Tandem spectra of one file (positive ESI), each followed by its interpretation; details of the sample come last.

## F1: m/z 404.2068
69.0350 ... 3.7
83.0503 ... 1.2
85.0288 ... 1.5
91.0554 ... 1.4
93.0708 ... 4.1 C7H9+
105.0704 ... 40.6 C8H9+
111.0450 ... 2.3
119.0513 ... 2.2
121.0651 ... 30.3 C8H9O+
129.0549 ... 4.9 C6H9O3+
147.0658 ... 5.7 C6H11O4+
263.0954 ... 1.6
267.1231 ... 17.2 C14H19O5+ loss of C8H11NO
281.1021 ... 3.2
368.0009 ... 1.2
369.1680 ... 1.8
387.1812 ... 100.0 C22H27O6+ loss of NH3
404.2076 ... 18.4 C22H30NO6+ (precursor)
Result: C22H30NO6+; most likely C22H26O6 as [M+NH4]+. No structure assigned. Observed at 30 s.
Chance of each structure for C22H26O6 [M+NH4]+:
Cc1ccc(C2OC3COC(c4ccc(C)cc4)OC3C(C(O)CO)O2)cc1 0.47
Cc1cccc(C2OC3COC(c4cccc(C)c4)OC3C(C(O)CO)O2)c1 0.06
Cc1ccccc1C1OC2COC(c3ccccc3C)OC2C(C(O)CO)O1 0.05
Cc1ccc(C2OCC(C3OC(c4ccc(C)cc4)OC3C(O)CO)O2)cc1 0.04
not listed 0.38

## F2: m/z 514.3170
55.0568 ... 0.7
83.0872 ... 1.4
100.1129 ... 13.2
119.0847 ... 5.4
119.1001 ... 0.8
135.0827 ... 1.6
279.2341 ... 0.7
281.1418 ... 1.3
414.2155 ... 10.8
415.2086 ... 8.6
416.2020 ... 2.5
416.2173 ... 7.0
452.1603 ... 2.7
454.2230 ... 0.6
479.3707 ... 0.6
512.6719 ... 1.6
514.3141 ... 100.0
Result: No annotation. Observed at 38 s.

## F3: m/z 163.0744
50.0150 ... 7.5
51.0255 ... 12.7
51.0336 ... 3.4
77.0399 ... 54.3 C6H5+ loss of C4H6O2
77.0503 ... 9.4
102.9669 ... 7.2
105.0344 ... 100.0 C7H5O+ loss of C3H6O
107.0666 ... 2.4
147.0874 ... 2.9
163.0758 ... 73.4 C10H11O2+ (precursor)
Result: Ion formula C10H11O2+; adduct and structure open. May be an in-source fragment. Observed at 58 s.

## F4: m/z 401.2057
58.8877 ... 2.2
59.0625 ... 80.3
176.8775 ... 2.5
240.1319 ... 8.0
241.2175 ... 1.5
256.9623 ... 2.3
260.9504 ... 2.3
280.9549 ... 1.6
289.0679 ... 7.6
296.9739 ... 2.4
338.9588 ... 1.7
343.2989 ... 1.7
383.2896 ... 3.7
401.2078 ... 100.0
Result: Unassigned. Observed at 59 s.

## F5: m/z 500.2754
86.1004 ... 2.3
151.1103 ... 1.6
159.1214 ... 1.6
159.1410 ... 1.6
175.1474 ... 7.0 C13H19+
195.0390 ... 0.9
197.1279 ... 0.9
267.2088 ... 2.8 C13H32O3P+
279.2306 ... 4.2 C18H31O2+
285.2374 ... 1.1
317.8852 ... 1.1
359.2434 ... 3.6
359.2621 ... 13.8 C23H35O3+ loss of C2H8NO4P
401.3446 ... 2.1
419.3655 ... 2.6
465.3539 ... 4.1
482.2600 ... 15.7
482.2852 ... 4.2
483.3433 ... 7.0
483.3579 ... 5.6
483.3799 ... 3.0
500.2779 ... 100.0 C25H43NO7P+ (precursor)
Result: [M+H]+ of LPE 20:5, C25H42NO7P (rule-based lipid annotation). Observed at 67 s.

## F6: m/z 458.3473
71.0862 ... 2.4
85.1032 ... 1.9
89.0606 ... 5.2
93.0712 ... 1.2
121.0656 ... 8.5 C8H9O+
133.0844 ... 9.5
147.0806 ... 1.3
165.0897 ... 7.9
177.1112 ... 3.5
209.1158 ... 4.5
227.1249 ... 1.7
245.2262 ... 1.7
247.2068 ... 6.7 C17H27O+
253.1469 ... 1.2
271.1612 ... 1.4
281.2497 ... 1.2
291.2302 ... 7.3
297.3027 ... 1.7
315.1808 ... 52.1 C16H27O6+ loss of C9H21N
335.2581 ... 3.6
400.3501 ... 6.0
405.3339 ... 1.2
441.3219 ... 100.0 C25H45O6+ loss of NH3
458.3497 ... 99.8 C25H48NO6+ (precursor)
Result: C25H48NO6+; most likely C25H44O6 as [M+NH4]+. No structure assigned. Observed at 97 s.
Chance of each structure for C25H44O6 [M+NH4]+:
CCCCCCC(C)(C)c1ccc(OCCOCCOCCOCCOCCO)cc1 0.50
CCCCCCCCCc1ccc(OCCOCCOCCOCCOCCO)cc1 0.06
CCC(C)CCC(CC)c1ccc(OCCOCCOCCOCCOCCO)cc1 0.04
CCCCCC(C)(CC)c1ccc(OCCOCCOCCOCCOCCO)cc1 0.04
not listed 0.36

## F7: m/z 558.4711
111.1153 ... 2.0
133.1011 ... 3.1
147.1168 ... 2.7
149.1311 ... 2.1
155.1423 ... 2.8
165.1272 ... 2.1
175.1482 ... 2.1
179.1437 ... 2.6
189.1630 ... 8.4 C14H21+
193.1585 ... 2.6
207.1741 ... 11.7 C14H23O+
225.1865 ... 10.2 C14H25O2+
245.2276 ... 12.5 C18H29+
253.2527 ... 2.7
261.2053 ... 8.0 C14H29O4+
263.2362 ... 17.5 C18H31O+
281.2481 ... 100.0 C18H33O2+
299.2590 ... 28.3 C18H35O3+
317.2705 ... 51.5 C18H37O4+
377.3790 ... 3.0
417.3056 ... 14.1
469.3985 ... 3.7
487.4090 ... 6.1
498.2481 ... 2.8
505.4216 ... 17.4
523.4363 ... 49.8 C32H59O5+ loss of H2O + NH3
541.4476 ... 29.7 C32H61O6+ loss of NH3
558.4711 ... 25.3 C32H64NO6+ (precursor)
Result: Best ion formula, uncertain: C32H64NO6+. Observed at 115 s.

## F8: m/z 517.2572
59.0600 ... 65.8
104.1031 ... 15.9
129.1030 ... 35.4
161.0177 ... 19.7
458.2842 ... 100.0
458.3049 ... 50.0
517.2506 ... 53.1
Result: Unknown. Observed at 121 s.

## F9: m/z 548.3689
86.0973 ... 2.2 C5H12N+
104.1070 ... 9.2 C5H14NO+
125.0018 ... 1.0
162.9485 ... 1.0
184.0732 ... 23.5 C5H15NO4P+
195.0385 ... 2.4
258.1087 ... 0.9
365.3076 ... 0.7
407.3179 ... 0.7
471.3039 ... 1.2
488.3215 ... 1.1
488.3712 ... 0.7
489.2374 ... 31.6
492.2468 ... 0.7
492.2745 ... 0.8
530.3563 ... 8.1
546.6031 ... 1.1
546.6493 ... 1.5
548.3666 ... 100.0 C28H55NO7P+ (precursor)
Result: Level 3: LPC 20:2 | C28H54NO7P | [M+H]+. Observed at 121 s.

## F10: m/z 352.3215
55.0577 ... 2.4
67.0557 ... 2.5
79.0581 ... 2.5
81.0719 ... 5.3
83.0851 ... 2.8 C6H11+
93.0683 ... 1.5
95.0868 ... 5.7 C7H11+
109.1018 ... 5.6 C8H13+
121.0999 ... 1.6
123.1185 ... 5.0 C9H15+
125.1012 ... 1.6
145.0992 ... 1.5
146.8729 ... 1.7
148.8855 ... 4.3
149.1348 ... 1.6
161.1334 ... 1.5
165.1681 ... 3.1
195.1354 ... 1.8
195.1770 ... 2.9
232.9845 ... 11.6
251.1957 ... 1.5
293.0082 ... 7.8
307.2799 ... 2.1
307.3031 ... 2.8 C21H39O+ loss of CH3NO
317.2856 ... 6.9 C22H37O+ loss of H2O + NH3
334.2990 ... 1.5
335.2961 ... 68.8 C22H39O2+ loss of NH3
352.3221 ... 100.0 C22H42NO2+ (precursor)
Result: Ion formula C22H42NO2+; adduct and structure open. Observed at 127 s.

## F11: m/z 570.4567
71.0855 ... 0.7
85.1042 ... 0.8
89.0603 ... 3.9 C4H9O2+
133.0856 ... 6.1 C6H13O3+
177.1093 ... 3.4
184.0735 ... 2.9
186.0770 ... 0.7
195.0367 ... 1.4
227.2392 ... 0.6
271.2629 ... 1.5 C17H35O2+
283.1762 ... 0.9
315.2830 ... 0.9
327.1880 ... 0.9
371.2301 ... 15.7 C16H35O9+ loss of C13H29N
455.1288 ... 3.7
455.1511 ... 2.9
509.4089 ... 1.3 C27H57O8+ loss of C2H7NO
510.2841 ... 1.6
511.1877 ... 4.1
511.2091 ... 5.9
511.2823 ... 4.6
512.2122 ... 2.3
512.3351 ... 0.8
512.3525 ... 0.8
512.3802 ... 0.8
553.4355 ... 25.0 C29H61O9+ loss of NH3
568.6105 ... 2.0
570.4582 ... 100.0 C29H64NO9+ (precursor)
Result: C29H64NO9+; most likely C29H60O9 as [M+NH4]+. No structure assigned. Likely class: Organooxygen compounds. Observed at 128 s.
Chance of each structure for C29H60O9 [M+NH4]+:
CCCCCCCCCCCCCOCCOCCOCCOCCOCCOCCOCCOCCO 0.38
CC(C)CCCCCCCCCCOCCOCCOCCOCCOCCOCCOCCOCCO 0.06
CCC(C)CCCCCCCCCOCCOCCOCCOCCOCCOCCOCCOCCO (in silico) 0.03
not listed 0.53

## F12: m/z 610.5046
173.1378 ... 4.1
237.1914 ... 3.7
277.2159 ... 17.1 C18H29O2+
279.2331 ... 20.1 C18H31O2+
295.2237 ... 9.1
295.2367 ... 3.7
313.2392 ... 5.8 C18H33O4+
315.2515 ... 7.7 C18H35O4+
355.0749 ... 4.2
389.3337 ... 4.1
391.3446 ... 7.5 C22H47O5+
403.3635 ... 10.1
416.2132 ... 4.2
417.3260 ... 5.5
433.3311 ... 4.9
461.3730 ... 4.4
475.3768 ... 5.9
489.2194 ... 4.7
490.2097 ... 4.0
521.4382 ... 4.9 C36H57O2+ loss of H11NO4
539.4396 ... 14.5
548.2960 ... 10.3
550.2714 ... 4.8
550.3674 ... 4.0
557.4582 ... 32.6 C36H61O4+ loss of 2 H2O + NH3
575.4670 ... 100.0 C36H63O5+ loss of H2O + NH3
593.4778 ... 59.7 C36H65O6+ loss of NH3
610.4990 ... 32.3 C36H68NO6+ (precursor)
Result: C36H68NO6+; most likely C36H64O6 as [M+NH4]+. No structure assigned. Observed at 134 s.

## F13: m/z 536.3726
100.1103 ... 2.1
104.1067 ... 2.8 C5H14NO+
125.0020 ... 2.4
147.0707 ... 3.9
184.0727 ... 18.6 C5H15NO4P+
280.2375 ... 5.8
296.1929 ... 2.7
313.3006 ... 1.9
347.3037 ... 2.2
353.3180 ... 2.0
405.3032 ... 2.7 C25H41O4+ loss of C2H14NO3P
416.1677 ... 1.6
416.2296 ... 2.2
435.1388 ... 2.2
435.1581 ... 2.2
439.1703 ... 2.8
457.1782 ... 2.3
476.1945 ... 3.5
483.3895 ... 11.3
495.2207 ... 3.6
501.3832 ... 7.4
501.4057 ... 3.6
518.3519 ... 1.8
518.3735 ... 2.7
518.3928 ... 1.8
519.4030 ... 20.1
534.6884 ... 1.8
536.3698 ... 100.0 C27H55NO7P+ (precursor)
Result: lysophosphatidylcholine; LPC 19:1; C27H54NO7P; [M+H]+. The chain is known only by its carbons and double bonds. Observed at 136 s.

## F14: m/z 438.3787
59.0631 ... 6.4
71.0873 ... 5.7
89.0599 ... 12.1
133.0838 ... 19.8
133.0914 ... 5.6
149.0215 ... 7.3
177.1102 ... 1.6
177.1184 ... 2.5
195.0337 ... 1.7
195.1228 ... 2.6
239.1485 ... 50.3 C10H23O6+ loss of C13H29N
295.1831 ... 3.2
295.2134 ... 2.1
296.1992 ... 21.5
314.2167 ... 3.3
356.2153 ... 2.3
377.1812 ... 1.2
377.2045 ... 4.8
378.2030 ... 71.3
396.2002 ... 4.9
403.2671 ... 1.2
421.3544 ... 97.0 C23H49O6+ loss of NH3
438.3809 ... 100.0 C23H52NO6+ (precursor)
Result: C23H52NO6+; most likely C23H48O6 as [M+NH4]+. No structure assigned. Likely class: Organooxygen compounds. Observed at 140 s.
Chance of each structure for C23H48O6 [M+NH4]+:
2-[2-[2-[2-(2-tridecoxyethoxy)ethoxy]ethoxy]ethoxy]ethanol, CCCCCCCCCCCCCOCCOCCOCCOCCOCCO 0.40
not listed 0.60

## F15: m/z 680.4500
86.0958 ... 0.5
124.9986 ... 0.5
184.0745 ... 25.1 C5H15NO4P+
439.2014 ... 1.6
495.2734 ... 3.9 C23H44O9P+ loss of C11H23NO
496.3193 ... 0.6
497.3700 ... 0.5
551.3415 ... 1.4
607.3654 ... 1.0 C30H56O10P+ loss of C4H11N
607.3851 ... 2.0
607.4061 ... 3.7
620.2684 ... 1.0
663.4568 ... 19.5
678.2303 ... 0.6
678.2905 ... 1.0
680.4499 ... 100.0 C34H67NO10P+ (precursor)
Result: Ion formula C34H67NO10P+; adduct and structure open. Observed at 161 s.

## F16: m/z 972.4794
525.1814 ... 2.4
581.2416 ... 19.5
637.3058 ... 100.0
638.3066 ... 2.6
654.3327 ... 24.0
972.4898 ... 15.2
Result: Unassigned. Observed at 165 s.

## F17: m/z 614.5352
97.1016 ... 2.2
111.1185 ... 2.0
121.1007 ... 1.7
125.1331 ... 1.9
133.1002 ... 1.7
147.1165 ... 1.8
151.1112 ... 1.6
161.1329 ... 1.6
163.1486 ... 2.3
165.1272 ... 2.2
167.1417 ... 1.5
175.1495 ... 1.9
179.1433 ... 2.9
183.1415 ... 1.6
185.1527 ... 1.9
189.1620 ... 2.0
193.1587 ... 2.1
207.1753 ... 1.9
245.2271 ... 13.5 C18H29+
263.2376 ... 27.9 C18H31O+
281.2480 ... 100.0 C18H33O2+
299.2587 ... 35.6 C18H35O3+
317.2683 ... 72.7 C18H37O4+
415.2599 ... 2.3
561.4850 ... 11.6 C36H65O4+ loss of 2 H2O + NH3
579.5002 ... 29.9 C36H67O5+ loss of H2O + NH3
597.5074 ... 23.3 C36H69O6+ loss of NH3
614.5336 ... 20.6 C36H72NO6+ (precursor)
Result: C36H72NO6+; most likely C36H68O6 as [M+NH4]+. No structure assigned. Observed at 177 s.

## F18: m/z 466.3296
155.0110 ... 1.5 C3H8O5P+
198.0573 ... 0.7
294.3153 ... 31.8 C20H40N+ loss of C3H9O6P
312.3261 ... 15.7 C20H42NO+ loss of C3H7O5P
392.2907 ... 3.9 C20H43NO4P+ loss of C3H6O2
403.3536 ... 1.5
423.2819 ... 0.7
431.3572 ... 1.7
448.3199 ... 11.8 C23H47NO5P+ loss of H2O
449.3873 ... 0.8
466.3290 ... 100.0 C23H49NO6P+ (precursor)
Result: C23H49NO6P+; most likely C23H48NO6P as [M+H]+. No structure assigned. Observed at 179 s.

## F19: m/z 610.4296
125.1321 ... 1.5
141.0182 ... 1.7
151.0754 ... 37.2 C9H11O2+
175.0751 ... 3.6 C11H11O2+
194.0657 ... 1.4
217.0892 ... 2.0
247.1006 ... 1.6
327.1081 ... 1.7
355.0727 ... 1.5
416.0444 ... 0.9
417.3729 ... 82.9 C28H49O2+ loss of C6H11NO6
417.8674 ... 0.9
434.3678 ... 1.2
441.3714 ... 5.5 C30H49O2+ loss of C4H11NO6
482.3782 ... 11.0
513.3972 ... 1.6
539.4746 ... 0.9
557.3848 ... 25.5 C34H53O6+ loss of 2 H2O + NH3
557.4494 ... 1.5
575.3969 ... 1.5
575.4711 ... 3.1
593.4096 ... 4.9 C34H57O8+ loss of NH3
593.4763 ... 1.4
608.4700 ... 1.4
610.4313 ... 100.0 C34H60NO8+ (precursor)
Result: C34H60NO8+; most likely C34H56O8 as [M+NH4]+. No structure assigned. Observed at 185 s.
Chance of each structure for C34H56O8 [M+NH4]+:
Cc1c(OC2OC(C(=O)O)C(O)C(O)C2O)cc2c(c1C)OC(C)(CCCC(C)CCCC(C)CCCC(C)C)CC2 (in silico) 0.19
not listed 0.81

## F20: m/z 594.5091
195.0338 ... 1.2
196.0410 ... 1.2
279.2318 ... 6.0 C18H31O2+
291.2318 ... 1.8
293.2473 ... 2.2
319.2569 ... 1.7
333.2845 ... 1.3
357.3116 ... 1.1
391.3604 ... 2.0
405.3706 ... 3.1
407.3322 ... 1.4
411.3278 ... 1.4
417.3656 ... 1.1
425.3315 ... 1.3
429.3407 ... 1.6
435.3544 ... 2.6
445.3740 ... 1.2
447.3748 ... 1.8
449.3621 ... 3.9
463.3747 ... 3.0
477.3993 ... 3.1
523.4515 ... 9.9 C36H59O2+ loss of H9NO3
541.4627 ... 14.9 C36H61O3+ loss of 2 H2O + NH3
557.6857 ... 2.7
559.4698 ... 100.0 C36H63O4+ loss of H2O + NH3
576.4653 ... 1.9
577.4818 ... 43.1 C36H65O5+ loss of NH3
594.5016 ... 10.4
Result: C36H68NO5+; most likely C36H64O5 as [M+NH4]+. No structure assigned. Observed at 188 s.

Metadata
Source: Homo sapiens
Run details: time: about 3 weeks, before tenth ECT; treatment: electroconvulsive therapy; material: blood plasma; method: QTOF positive mode; clinical group: treatment-resistant depression
Study: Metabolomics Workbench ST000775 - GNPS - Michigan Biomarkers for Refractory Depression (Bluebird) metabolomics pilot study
Keywords: Metabolomics Workbench, ST000775, MS analysis
